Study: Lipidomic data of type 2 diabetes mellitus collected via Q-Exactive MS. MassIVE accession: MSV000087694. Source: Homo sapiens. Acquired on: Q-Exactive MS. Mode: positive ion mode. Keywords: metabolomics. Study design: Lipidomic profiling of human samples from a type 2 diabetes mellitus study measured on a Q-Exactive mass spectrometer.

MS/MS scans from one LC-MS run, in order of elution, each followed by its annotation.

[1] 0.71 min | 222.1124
strong (>30%): 58.066 [C3H8N+] 119.049 [C8H7O+] 178.123 [C11H16NO+ (CO2 lost)] 222.112 [C12H16NO3+ precursor]
medium (5-30%): 91.055 [C7H7+] 98.976 116.986 118.984 135.044 [C8H7O2+ (C4H9NO lost)] 161.030 163.039 [C9H7O3+ (C3H9N lost)] 163.075 [C10H11O2+ (C2H5NO lost)]
weak (<5%): 59.073 92.021 118.041 158.012 181.028 187.884
Assignment: Composition C12H16NO3+; not identified further.

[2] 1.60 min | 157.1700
strong (>30%): 58.066 [C3H8N+ (C6H13N lost)] 140.143 [C9H18N+ (NH3 lost)] 157.170 [C9H21N2+ precursor]
medium (5-30%): 110.072
weak (<5%): 59.069 83.050
Assignment: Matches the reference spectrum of 4-Amino-2,2,6,6-tetramethylpyridine. Formula C9H20N2, ion [M+H]+, structure CC1(C)CC(N)CC(C)(C)N1. (Piperidines)

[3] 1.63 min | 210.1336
strong (>30%): 106.087 [C4H12NO2+] 210.133 [C8H20NO5+ precursor]
medium (5-30%): 70.066 [C4H8N+] 88.076 [C4H10NO+] 118.086 [C5H12NO2+ (C3H8O3 lost)] 149.023 150.128 192.123 [C8H18NO4+ (H2O lost)]
Assignment: Composition C8H20NO5+; not identified further. Class: Organonitrogen compounds.

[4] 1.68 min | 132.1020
strong (>30%): 86.097 [C5H12N+ (CH2O2 lost)] 90.055 [C3H8NO2+ (C3H6 lost)] 132.102 [C6H14NO2+ precursor]
weak (<5%): 58.066 [C3H8N+ (C3H6O2 lost)]
Assignment: Composition C6H14NO2+; not identified further. Class: Carboxylic acids and derivatives.

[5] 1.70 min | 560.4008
strong (>30%): 59.050 [C3H7O+] 89.060 [C4H9O2+] 133.086 [C6H13O3+]
medium (5-30%): 73.029 [C3H5O2+] 87.045 [C4H7O2+] 92.025 101.060 [C5H9O2+] 103.039 [C4H7O3+] 103.076 [C5H11O2+] 114.066 117.055 [C5H9O3+] 147.101 [C7H15O3+] 177.112 [C8H17O4+] 191.128 [C9H19O4+] 205.143 543.370 560.398 [C26H58NO11+ precursor]
Assignment: Ion C26H58NO11+, likely [M+NH4]+ of C26H54O11; structure open. Class: Organooxygen compounds.

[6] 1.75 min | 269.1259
strong (>30%): 76.076 [C3H10NO+] 137.046 182.057 [C10H9NNaO+ (C4H9NO lost)] 210.052 [C11H9NNaO2+ (C3H9N lost)] 269.126 [C14H18N2NaO2+ precursor]
medium (5-30%): 56.050 [C3H6N+] 58.066 [C3H8N+] 72.081 [C4H10N+] 74.061 [C3H8NO+] 98.097 [C6H12N+] 116.107 [C6H14NO+] 121.065 [C8H9O+] 133.065 [C9H9O+] 140.143 155.054 159.080 [C11H11O+] 191.106 [C12H15O2+ (C2H3N2Na lost)] 205.024 211.055
Assignment: Composition C14H18N2NaO2+; not identified further. Another ion of the same compound would help confirm this.

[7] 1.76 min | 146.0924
strong (>30%): 104.071 [C4H10NO2+ (CH2N2 lost)] 146.092 [C5H12N3O2+ precursor]
medium (5-30%): 84.045 [C4H6NO+ (CH6N2O lost)] 86.097 87.045 [C4H7O2+ (CH5N3 lost)] 101.060 118.065 121.966 123.964 130.050
weak (<5%): 60.082 [C3H10N+ (C2H2N2O2 lost)] 86.061 [C4H8NO+ (CH4N2O lost)] 101.071 [C4H9N2O+ (CH3NO lost)]
Assignment: Composition C5H12N3O2+; not identified further. Class: Carboxylic acids and derivatives.

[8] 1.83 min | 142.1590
strong (>30%): 142.159 [C9H20N+ precursor]
medium (5-30%): 58.066 [C3H8N+ (C6H12 lost)] 69.071 [C5H9+ (C4H11N lost)] 70.066 [C4H8N+ (C5H12 lost)] 83.074 83.086 [C6H11+ (C3H9N lost)] 84.081 [C5H10N+ (C4H10 lost)] 85.065 96.081 98.097 [C6H12N+ (C3H8 lost)] 100.076 125.132 [C9H17+ (NH3 lost)]
weak (<5%): 57.071 [C4H9+ (C5H11N lost)] 67.055 [C5H7+ (C4H13N lost)] 72.081 [C4H10N+ (C5H10 lost)] 82.066 83.050 95.050 99.081 99.092 115.013 126.091
Assignment: Composition C9H20N+; not identified further.

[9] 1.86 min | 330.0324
strong (>30%): 85.029 [C4H5O2+] 330.032 [C15H14ClNNaO2S+ precursor]
medium (5-30%): 57.071 [C4H9+] 58.066 [C3H8N+] 59.061 60.081 [C3H10N+] 67.055 [C5H7+] 86.032 98.985 99.044 [C5H7O2+] 100.048 109.101 120.081 [C8H10N+] 121.084 127.112 140.107 228.084 [C14H14NS+] 255.115 286.043 [C14H14ClNNaS+ (CO2 lost)]
weak (<5%): 91.055 [C7H7+ benzyl/tropylium] 118.065 [C8H8N+] 163.076 [C10H11O2+]
Assignment: C15H14ClNO2S, seen as [M+Na]+; assigned to Clopidogrel carboxylic acid, O=C(O)C(c1ccccc1Cl)N1CCc2sccc2C1. Class: Carboxylic acids and derivatives. Another ion of the same compound would help confirm this.

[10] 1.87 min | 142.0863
strong (>30%): 98.097 [C6H12N+ (CO2 lost)] 142.086 [C7H12NO2+ precursor]
medium (5-30%): 58.066 [C3H8N+ (C4H4O2 lost)] 67.055 [C5H7+ (C2H5NO2 lost)] 69.071 [C5H9+ (C2H3NO2 lost)] 70.066 [C4H8N+ (C3H4O2 lost)] 81.070 [C6H9+ (CH3NO2 lost)] 83.050 [C5H7O+ (C2H5NO lost)] 83.074 83.086 [C6H11+ (CHNO2 lost)] 84.081 [C5H10N+ (C2H2O2 lost)] 85.065 [C5H9O+ (C2H3NO lost)] 95.050 [C6H7O+ (CH5NO lost)] 95.086 96.081 [C6H10N+ (CH2O2 lost)] 97.065 [C6H9O+ (CH3NO lost)] 99.081 [C6H11O+ (HNCO lost)] 100.076 [C5H10NO+ (C2H2O lost)] 105.045 113.016 115.012
weak (<5%): 82.066 [C5H8N+ (C2H4O2 lost)]
Assignment: Composition C7H12NO2+; not identified further.

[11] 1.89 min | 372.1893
strong (>30%): 178.086 [C10H12NO2+] 372.189 [C18H27N3NaO4+ precursor]
medium (5-30%): 116.968 120.081 [C8H10N+] 146.060 [C9H8NO+] 179.089 195.036 326.162 340.163 [C17H23N3NaO3+ (CH4O lost)]
weak (<5%): 59.050 [C3H7O+] 83.086 [C6H11+] 99.044 [C5H7O2+] 119.074 121.084 134.096 [C9H12N+] 135.021 147.063 166.086 [C9H12NO2+] 327.165
Assignment: Composition C18H27N3NaO4+; not identified further. Another ion of the same compound would help confirm this.

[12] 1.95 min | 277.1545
strong (>30%): 57.071 [C4H9+] 70.066 [C4H8N+] 96.045 [C5H6NO+] 149.060 [C9H9O2+] 216.138 [C14H18NO+ (CH3NO2 lost)] 217.097 [C12H13N2O2+ (C3H8O lost)] 260.128 [C15H18NO3+ (NH3 lost)]
medium (5-30%): 69.071 [C5H9+] 113.071 [C5H9N2O+] 121.029 [C7H5O2+] 133.065 [C9H9O+] 135.081 [C9H11O+] 157.050 175.111 183.042 185.071 191.106 193.134 [C11H17N2O+ (C4H4O2 lost)] 203.119 [C12H15N2O+ (C3H6O2 lost)] 217.018 229.003 261.029
Assignment: Composition C15H21N2O3+; not identified further.

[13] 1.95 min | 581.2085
strong (>30%): 116.968 [C3FNOS+•] 195.036
medium (5-30%): 59.050 [C3H7O+] 89.060
Assignment: Formula only (level 4): C32H31F3N2O3S, [M+H]+.

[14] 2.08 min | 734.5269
strong (>30%): 59.050 [C3H7O+] 89.060 [C4H9O2+] 133.086 [C6H13O3+] 734.525 [C35H76NO14+ precursor]
medium (5-30%): 55.055 [C4H7+] 57.071 [C4H9+] 73.029 [C3H5O2+] 73.065 [C4H9O+] 83.086 [C6H11+] 87.044 [C4H7O2+] 87.081 [C5H11O+] 101.060 [C5H9O2+] 101.096 [C6H13O+] 103.076 [C5H11O2+] 115.112 [C7H15O+] 131.107 [C7H15O2+] 145.122 [C8H17O2+] 147.101 [C7H15O3+] 159.138 [C9H19O2+] 177.112 [C8H17O4+] 189.149 [C10H21O3+] 203.164
Assignment: Ion C35H76NO14+, likely [M+NH4]+ of C35H72O14; structure open. Class: Organooxygen compounds.

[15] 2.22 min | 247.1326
strong (>30%): 149.060 [C9H9O2+ (C6H10O lost)]
medium (5-30%): 83.050 [C5H7O+] 92.024 121.029 [C7H5O2+] 165.031 183.042 219.138 [C14H19O2+ (CO lost)] 229.002 247.132 [C15H19O3+ precursor]
weak (<5%): 117.010
Assignment: Composition C15H19O3+; not identified further. Class: Organooxygen compounds.
Candidates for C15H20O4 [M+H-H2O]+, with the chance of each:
- 5-(4-ethoxyphenyl)-3,3-dimethyl-5-oxopentanoic acid, CCOc1ccc(C(=O)CC(C)(C)CC(=O)O)cc1 (0.51)
- none of these (0.49)

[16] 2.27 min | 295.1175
strong (>30%): 133.065 [C9H9O+]
medium (5-30%): 92.020 95.086 [C7H11+] 97.029 [C5H5O2+] 107.085 [C8H11+] 109.101 [C8H13+] 149.133 [C11H17+] 277.216
weak (<5%): 105.070 [C8H9+] 123.081 [C8H11O+]
Assignment: Composition C15H19O6+; not identified further.

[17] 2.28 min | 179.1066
strong (>30%): 57.034 [C3H5O+] 151.075 [C9H11O2+ (C2H4 lost)] 179.106 [C11H15O2+ precursor]
medium (5-30%): 92.020 133.065 [C9H9O+ (C2H6O lost)]
weak (<5%): 95.049 [C6H7O+ (C5H8O lost)] 95.086 [C7H11+ (C4H4O2 lost)] 105.070 [C8H9+ (C3H6O2 lost)] 109.065 [C7H9O+ (C4H6O lost)] 119.049 [C8H7O+ (C3H8O lost)] 119.085 [C9H11+ (C2H4O2 lost)] 120.081 121.101 [C9H13+ (C2H2O2 lost)] 123.081 [C8H11O+ (C3H4O lost)] 135.044 [C8H7O2+ (C3H8 lost)] 161.096 [C11H13O+ (H2O lost)]
Assignment: Ion C11H15O2+, likely [M+H]+ of C11H14O2; structure open.
Candidates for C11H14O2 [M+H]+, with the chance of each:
- 1-(4-ethoxyphenyl)propan-1-one, CCOc1ccc(C(=O)CC)cc1 (0.19)
- 5-phenylvaleric acid, O=C(O)CCCCc1ccccc1 (0.05)
- none of these (0.76)

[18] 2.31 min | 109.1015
strong (>30%): 67.055 [C5H7+ (C3H6 lost)] 81.070 [C6H9+ (C2H4 lost)] 109.101 [C8H13+ precursor]
medium (5-30%): 55.055 [C4H7+ (C4H6 lost)]
weak (<5%): 79.055 [C6H7+ (C2H6 lost)] 107.086
Assignment: Composition C8H13+; not identified further.

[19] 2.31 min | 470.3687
strong (>30%): 57.071 [C4H9+] 59.050 [C3H7O+] 89.060 [C4H9O2+] 101.096 [C6H13O+] 103.076 [C5H11O2+] 145.122 [C8H17O2+] 159.138 [C9H19O2+] 203.164 [C11H23O3+] 453.342 [C23H49O8+ (NH3 lost)]
medium (5-30%): 55.055 [C4H7+] 69.071 [C5H9+] 83.086 [C6H11+] 87.045 [C4H7O2+] 87.081 [C5H11O+] 101.060 [C5H9O2+] 115.112 [C7H15O+] 117.091 [C6H13O2+] 131.107 [C7H15O2+] 189.149 [C10H21O3+] 217.179 [C12H25O3+] 454.343 470.368 [C23H52NO8+ precursor]
Assignment: Ion C23H52NO8+, likely [M+NH4]+ of C23H48O8; structure open. Class: Organooxygen compounds.
Candidates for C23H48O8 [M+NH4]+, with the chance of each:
- CCCCOCCCOCCOCCOCCOCCOCCOCCOCCCC (in silico) (0.08)
- CCCCCOCCOCCOCCOCCOCCOCCOCCOCCCC (0.04)
- none of these (0.88)

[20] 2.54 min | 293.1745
strong (>30%): 149.060 [C9H9O2+] 205.122 [C13H17O2+ (C4H8O2 lost)] 233.117 [C14H17O3+ (C3H8O lost)]
medium (5-30%): 80.949 95.086 [C7H11+] 275.200
weak (<5%): 69.034 [C4H5O+] 109.101 [C8H13+] 269.058
Assignment: Ion C17H25O4+, likely [M+H]+ of C17H24O4; structure open.

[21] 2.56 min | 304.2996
strong (>30%): 91.055 [C7H7+] 304.299 [C21H38N+ precursor]
medium (5-30%): 58.066 [C3H8N+] 92.020 113.060 157.101 212.237 [C14H30N+ (C7H8 lost)] 213.127
weak (<5%): 69.034 241.122
Assignment: [M]+ of C21H38N: Benzododecinium, CCCCCCCCCCCC[N+](C)(C)Cc1ccccc1, or an isomer much like it. Class: Benzene and substituted derivatives.
Candidates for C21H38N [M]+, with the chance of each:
- Benzododecinium, CCCCCCCCCCCC[N+](C)(C)Cc1ccccc1 (0.47)
- none of these (0.53)

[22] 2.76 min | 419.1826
strong (>30%): 419.183 [C24H28NaO5+ precursor]
medium (5-30%): 92.023
weak (<5%): 71.086 [C5H11+] 85.102 [C6H13+] 95.086 [C7H11+] 119.048 [C8H7O+] 149.023 [C8H5O3+] 149.061 [C9H9O2+] 281.263 285.110 [C15H18NaO4+] 373.308
Assignment: Composition C24H28NaO5+; not identified further. Another ion of the same compound would help confirm this.

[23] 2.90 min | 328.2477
strong (>30%): 195.138 [C12H19O2+] 255.158 311.221
medium (5-30%): 57.071 [C4H9+] 58.066 95.086 [C7H11+] 98.984 109.101 [C8H13+] 119.085 [C9H11+] 137.096 [C9H13O+] 139.075 [C8H11O2+] 149.133 [C11H17+] 151.148 [C11H19+] 167.143 [C11H19O+]
Assignment: Ion C18H34NO4+, likely [M+NH4]+ of C18H30O4; structure open.

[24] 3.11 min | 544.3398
strong (>30%): 104.107 [C5H14NO+] 184.073 [C5H15NO4P+]
medium (5-30%): 60.082 [C3H10N+] 86.097 [C5H12N+] 125.000 [C2H6O4P+] 544.339 [C28H51NO7P+ precursor]
Assignment: Composition C28H51NO7P+; not identified further. Class: Glycerophospholipids.

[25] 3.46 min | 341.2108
strong (>30%): 219.138 [C14H19O2+]
medium (5-30%): 92.019 92.024 107.049 [C7H7O+] 135.080 [C9H11O+] 145.102 [C11H13+] 147.080 [C10H11O+] 163.112 [C11H15O+] 173.096 [C12H13O+] 191.106 [C12H15O2+]
weak (<5%): 69.071 [C5H9+] 341.208
Assignment: Ion C22H29O3+, likely [M+H]+ of C22H28O3; structure open.
